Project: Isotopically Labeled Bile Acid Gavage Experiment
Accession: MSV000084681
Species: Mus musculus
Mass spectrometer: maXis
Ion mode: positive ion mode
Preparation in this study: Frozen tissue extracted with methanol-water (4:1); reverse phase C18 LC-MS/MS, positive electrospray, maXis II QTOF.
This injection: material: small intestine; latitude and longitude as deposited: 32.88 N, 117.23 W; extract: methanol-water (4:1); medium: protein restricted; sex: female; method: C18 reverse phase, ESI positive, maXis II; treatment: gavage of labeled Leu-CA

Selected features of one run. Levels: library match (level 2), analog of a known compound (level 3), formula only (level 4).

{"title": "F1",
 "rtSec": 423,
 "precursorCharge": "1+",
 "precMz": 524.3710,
 "ions": [[86.096, 47, "C5H12N+"], [104.106, 254, "C5H14NO+"], [124.999, 62, "C2H6O4P+"], [184.072, 999, "C5H15NO4P+"], [185.076, 62], [258.109, 26], [341.305, 48, "C21H41O3+"], [506.360, 45, "C26H53NO6P+"], [524.370, 165, "precursor"]]}
-> LPC 18:0, C26H54NO7P, [M+H]+; lysophosphatidylcholine by its class-specific fragments.

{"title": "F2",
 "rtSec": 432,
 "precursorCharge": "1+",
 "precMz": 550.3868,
 "ions": [[104.107, 200, "C5H14NO+"], [105.109, 23], [124.999, 43, "C2H6O4P+"], [184.072, 999, "C5H15NO4P+"], [185.074, 55], [258.108, 26], [367.322, 26], [461.261, 32], [532.375, 57, "C28H55NO6P+"], [533.382, 33], [550.388, 216, "precursor"]]}
-> Level 3: LPC 20:1 | C28H56NO7P | [M+H]+.

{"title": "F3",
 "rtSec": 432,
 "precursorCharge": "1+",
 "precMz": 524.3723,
 "ions": [[86.096, 59, "C5H12N+"], [88.038, 37], [98.982, 29], [104.106, 239, "C5H14NO+"], [109.101, 20], [125.000, 53], [155.010, 123, "C3H8O5P+"], [166.058, 20], [173.024, 40], [184.072, 999, "C5H15NO4P+"], [185.075, 95], [258.107, 31], [295.146, 23], [341.304, 644, "C21H41O3+"], [342.310, 94], [354.302, 51], [355.303, 31], [421.270, 29], [506.361, 32], [524.370, 188, "precursor"]]}
-> lysophosphatidylcholine; LPC 18:0; C26H54NO7P; [M+H]+.

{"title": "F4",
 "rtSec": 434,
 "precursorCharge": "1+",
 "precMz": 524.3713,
 "ions": [[86.095, 27], [95.086, 22], [98.984, 51, "H4O4P+"], [104.106, 169, "C5H14NO+"], [105.107, 24], [125.000, 64, "C2H6O4P+"], [155.011, 88], [173.018, 43], [184.073, 999, "C5H15NO4P+"], [185.074, 61], [258.110, 37], [260.044, 27], [267.268, 40], [339.292, 32], [341.304, 627, "C21H41O3+"], [342.304, 89], [354.299, 37], [406.231, 27], [421.268, 21], [506.363, 59], [507.367, 26], [508.418, 26], [524.372, 84, "precursor"]]}
-> Fragments are those of a lysophosphatidylcholine. Mass fits LPC 18:0, C26H54NO7P, as [M+H]+. Branching and the place of the chain on the backbone are not determined.

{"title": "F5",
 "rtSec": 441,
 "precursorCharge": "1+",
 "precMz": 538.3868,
 "ions": [[86.096, 33], [104.106, 284, "C5H14NO+"], [105.109, 24], [124.999, 42, "C2H6O4P+"], [184.072, 999, "C5H15NO4P+"], [185.076, 53], [200.949, 23], [355.318, 43, "C22H43O3+"], [520.377, 60], [521.381, 23], [536.407, 21], [538.386, 220, "precursor"]]}
-> Lipid: LPC 19:0 (C27H56NO7P, [M+H]+).

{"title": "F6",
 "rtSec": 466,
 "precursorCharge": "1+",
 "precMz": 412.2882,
 "ions": [[79.055, 50, "C6H7+"], [81.069, 65, "C6H9+"], [86.098, 46], [87.026, 133, "C4H7S+"], [91.055, 52], [95.084, 107, "C7H11+"], [104.052, 743, "C4H10NS+"], [105.068, 50], [107.083, 48], [109.102, 70], [119.083, 47], [121.098, 55], [133.031, 845, "C5H9O2S+"], [134.034, 49], [147.117, 82], [150.058, 999, "C5H12NO2S+"], [151.056, 53, "C9H11S+"], [263.233, 60], [313.201, 46], [318.278, 78, "C21H36NO+"], [351.183, 62], [364.285, 257], [365.279, 100], [397.241, 47]]}
-> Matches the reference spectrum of FA 18:2 amide of methionine: C23H41NO3S, ion [M+H]+. The chain is known only by its carbons and double bonds.

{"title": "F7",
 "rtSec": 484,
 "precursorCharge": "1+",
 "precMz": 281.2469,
 "ions": [[79.054, 173, "C6H7+"], [81.069, 490, "C6H9+"], [83.085, 458, "C6H11+"], [85.063, 113, "C5H9O+"], [91.055, 285], [93.069, 232, "C7H9+"], [95.085, 999, "C7H11+"], [97.065, 189, "C6H9O+"], [97.100, 474, "C7H13+"], [105.069, 434, "C8H9+"], [107.084, 366, "C8H11+"], [109.065, 97, "C7H9O+"], [109.100, 668, "C8H13+"], [111.079, 142], [111.117, 202, "C8H15+"], [119.085, 385, "C9H11+"], [121.100, 435, "C9H13+"], [123.080, 182, "C8H11O+"], [123.116, 218, "C9H15+"], [133.101, 481, "C10H13+"], [134.102, 80], [135.116, 360, "C10H15+"], [136.120, 93], [137.096, 254, "C9H13O+"], [137.133, 101], [139.111, 101, "C9H15O+"], [147.116, 543, "C11H15+"], [149.133, 304], [151.111, 168, "C10H15O+"], [161.131, 381], [163.147, 186, "C12H19+"], [165.126, 137, "C11H17O+"], [175.147, 268], [189.161, 106], [245.226, 260], [263.236, 100, "C18H31O+"]]}
-> Composition C18H33O2+; not identified further.

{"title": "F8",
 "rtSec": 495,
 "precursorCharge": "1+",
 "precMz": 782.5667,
 "ions": [[86.096, 31], [146.981, 238, "C2H5NaO4P+"], [184.072, 999], [185.075, 35], [577.522, 80], [578.523, 35], [597.483, 50], [598.496, 34], [599.498, 113], [600.510, 34], [721.479, 41], [722.494, 21], [723.494, 123], [724.501, 54], [780.553, 59], [782.566, 191, "precursor"]]}
-> Composition C42H82NNaO8P+; not identified further. Class: Glycerophospholipids.

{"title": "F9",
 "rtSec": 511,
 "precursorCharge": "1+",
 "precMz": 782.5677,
 "ions": [[86.096, 28], [146.980, 217, "C2H5NaO4P+"], [184.073, 999], [185.074, 32], [577.518, 49], [578.523, 25], [597.488, 43], [599.499, 112], [600.505, 36], [721.479, 37], [723.495, 110], [724.500, 49], [780.549, 53], [782.568, 163, "precursor"]]}
-> Composition C42H82NNaO8P+; not identified further. Class: Glycerophospholipids.

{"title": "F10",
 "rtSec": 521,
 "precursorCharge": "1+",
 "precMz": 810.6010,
 "ions": [[125.000, 24], [146.981, 121], [184.072, 999, "C5H15NO4P+"], [185.075, 60], [603.533, 25], [604.537, 22], [625.516, 91, "C41H69O4+"], [626.528, 21], [749.510, 93], [750.516, 55], [751.522, 23], [808.583, 127], [810.600, 83, "precursor"]]}
-> Likely formula C46H84NO8P ([M+H]+, ion C46H85NO8P+).

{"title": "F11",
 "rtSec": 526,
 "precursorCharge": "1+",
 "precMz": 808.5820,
 "ions": [[86.097, 37], [125.000, 27], [146.981, 269, "C2H5NaO4P+"], [164.992, 21], [184.073, 999], [185.075, 44], [603.532, 83, "C39H71O4+"], [604.537, 34], [623.499, 36], [625.518, 163, "C41H69O4+"], [626.522, 87], [627.526, 21], [747.489, 24], [749.509, 189], [750.515, 76], [806.566, 37], [808.584, 223, "precursor"]]}
-> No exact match. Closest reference: PC 36:1 ([M+Na]+ 810.5983), shifted by -2.0157 (-H2). Ion C44H84NNaO8P+, neutral C44H84NO8P. Treat the relationship as a lead only.

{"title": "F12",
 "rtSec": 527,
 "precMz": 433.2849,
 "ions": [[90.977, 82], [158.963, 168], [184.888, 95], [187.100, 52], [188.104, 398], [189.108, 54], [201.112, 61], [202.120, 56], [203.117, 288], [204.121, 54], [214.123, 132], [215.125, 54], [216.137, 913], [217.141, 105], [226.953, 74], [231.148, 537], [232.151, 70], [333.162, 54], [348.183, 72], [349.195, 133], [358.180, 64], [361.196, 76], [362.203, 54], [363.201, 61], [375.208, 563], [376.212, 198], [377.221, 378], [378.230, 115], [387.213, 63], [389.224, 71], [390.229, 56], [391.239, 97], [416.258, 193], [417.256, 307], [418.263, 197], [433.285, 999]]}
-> No confident match or formula.

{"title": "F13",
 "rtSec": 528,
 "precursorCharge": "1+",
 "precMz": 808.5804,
 "ions": [[86.096, 30], [146.981, 246, "C2H5NaO4P+"], [184.072, 999], [185.077, 41], [208.001, 24], [603.530, 72], [604.540, 35], [623.501, 30], [625.519, 152], [626.520, 80, "C35H74NNaO4P+"], [627.529, 27], [747.489, 28], [749.512, 154], [750.513, 83], [806.568, 61], [808.583, 280, "precursor"]]}
-> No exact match. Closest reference: PC 36:1 ([M+Na]+ 810.5983), shifted by -2.0157 (-H2). That gives C44H84NO8P ([M+Na]+). The formula is firmer than the structure.

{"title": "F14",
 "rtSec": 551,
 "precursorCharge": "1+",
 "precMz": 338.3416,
 "ions": [[79.055, 185, "C6H7+"], [81.069, 234, "C6H9+"], [83.085, 744, "C6H11+"], [85.102, 210], [86.059, 216, "C4H8NO+"], [93.070, 441, "C7H9+"], [95.085, 644, "C7H11+"], [97.064, 360, "C6H9O+"], [97.100, 792, "C7H13+"], [100.075, 412, "C5H10NO+"], [107.084, 674, "C8H11+"], [109.100, 402, "C8H13+"], [111.080, 514, "C7H11O+"], [111.116, 285, "C8H15+"], [114.090, 471, "C6H12NO+"], [121.101, 686, "C9H13+"], [123.115, 209], [125.096, 298, "C8H13O+"], [128.107, 347], [135.116, 999, "C10H15+"], [139.111, 397, "C9H15O+"], [142.121, 294, "C8H16NO+"], [149.132, 650, "C11H17+"], [150.135, 134], [153.126, 222, "C10H17O+"], [156.137, 195, "C9H18NO+"], [163.147, 299, "C12H19+"], [167.143, 113], [170.152, 160], [177.163, 266, "C13H21+"], [184.169, 187, "C11H22NO+"], [191.180, 151], [296.332, 216], [303.304, 338, "C22H39+"], [321.316, 383], [338.339, 866, "precursor"]]}
-> Composition C22H44NO+; not identified further.

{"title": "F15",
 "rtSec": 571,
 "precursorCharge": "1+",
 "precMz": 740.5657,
 "ions": [[90.977, 33], [107.084, 16, "C8H11+"], [123.041, 26, "C5H8NaO2+"], [123.116, 19, "C9H15+"], [135.118, 15], [158.965, 15], [163.147, 14, "C12H19+"], [177.090, 13, "C11H13O2+"], [184.073, 42], [193.080, 13], [200.951, 110], [216.922, 48], [226.949, 69], [263.233, 15, "C16H32NaO+"], [264.935, 12], [265.102, 13], [269.130, 13], [326.893, 14], [336.928, 56], [404.922, 13], [560.497, 35, "C34H67NNaO3+"], [561.525, 15], [579.500, 11], [597.488, 143], [598.491, 104], [601.515, 18], [683.470, 10], [684.497, 26, "C36H71NNaO9+"], [738.528, 11], [740.564, 999, "precursor"]]}
-> Lipid HexCer 34:0;O3 (C40H79NO9, [M+Na]+); chains and positions are not fixed. This ion alone may not settle the call.

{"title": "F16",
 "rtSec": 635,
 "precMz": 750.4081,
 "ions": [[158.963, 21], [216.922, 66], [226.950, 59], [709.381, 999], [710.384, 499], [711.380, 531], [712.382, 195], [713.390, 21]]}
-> Unassigned.

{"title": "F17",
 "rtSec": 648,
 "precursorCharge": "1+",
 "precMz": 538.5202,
 "ions": [[200.952, 22], [252.268, 114, "C17H34N+"], [253.271, 20], [264.268, 999, "C18H34N+"], [265.272, 191], [282.278, 138, "C18H36NO+"], [283.282, 29], [520.508, 21]]}
-> Lipid: Cer 18:1;O2/16:0 (C34H67NO3, [M+H]+).

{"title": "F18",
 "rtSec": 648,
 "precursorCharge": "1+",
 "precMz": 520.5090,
 "ions": [[158.964, 29], [252.269, 151], [253.270, 25], [264.268, 999, "C18H34N+"], [265.273, 227], [266.272, 21], [282.278, 147, "C18H36NO+"], [283.282, 23], [517.370, 23]]}
-> ceramide; Cer 18:1;O2/16:0; C34H67NO3; [M+H-H2O]+. Double-bond positions are not determined.
